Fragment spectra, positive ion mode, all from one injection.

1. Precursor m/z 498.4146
81.070 = 20 = C6H9+
95.086 = 29 = C7H11+
107.085 = 12 = C8H11+
109.101 = 19 = C8H13+
121.101 = 15 = C9H13+
123.117 = 14 = C9H15+
135.117 = 17 = C10H15+
319.261 = 14
385.346 = 19 = C27H45O+
403.357 = 28 = C27H47O2+ (C2H9NO3 lost)
413.343 = 36 = C28H45O2+ (CH11NO3 lost)
431.352 = 100 = C28H47O3+ (CH9NO2 lost)
449.360 = 19 = C28H49O4+ (CH7NO lost)
463.378 = 14 = C29H51O4+ (H2O + NH3 lost)
-> Ion C29H56NO5+, likely [M+NH4]+ of C29H52O5; structure open. Estimated probability 0.94. Elutes at 11.4 min.

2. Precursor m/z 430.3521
81.070 = 30 = C6H9+
83.086 = 16 = C6H11+
95.085 = 43 = C7H11+
97.101 = 20 = C7H13+
107.085 = 14 = C8H11+
109.101 = 33 = C8H13+
121.101 = 19 = C9H13+
123.117 = 16 = C9H15+
253.253 = 100 = C17H33O+
311.294 = 20 = C20H39O2+
321.279 = 32 = C21H37O2+
331.263 = 27 = C22H35O2+ (C2H13NO3 lost)
349.273 = 56 = C22H37O3+ (C2H11NO2 lost)
367.284 = 44 = C22H39O4+ (C2H9NO lost)
-> Ion C24H48NO5+, likely [M+NH4]+ of C24H44O5; structure open. Estimated probability 0.91. Elutes at 11.4 min.

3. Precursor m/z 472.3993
81.070 = 78 = C6H9+
83.086 = 43 = C6H11+
93.070 = 37 = C7H9+
95.085 = 100 = C7H11+
97.101 = 47 = C7H13+
109.101 = 87 = C8H13+
121.101 = 59 = C9H13+
123.116 = 57 = C9H15+
135.117 = 42 = C10H15+
359.331 = 33 = C25H43O+
377.340 = 88 = C25H45O2+ (C2H9NO3 lost)
387.326 = 83 = C26H43O2+ (CH11NO3 lost)
391.361 = 43
405.336 = 82 = C26H45O3+ (CH9NO2 lost)
-> Ion C27H54NO5+, likely [M+NH4]+ of C27H50O5; structure open. Estimated probability 0.95. Elutes at 11.3 min.

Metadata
Source given for the study: environmental samples
Instrument: Q Exactive
Material: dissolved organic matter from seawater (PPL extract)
Extract: solid phase extraction (PPL), methanol
Method: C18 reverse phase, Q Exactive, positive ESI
Dataset: Lab ETNP 2017 and 2018
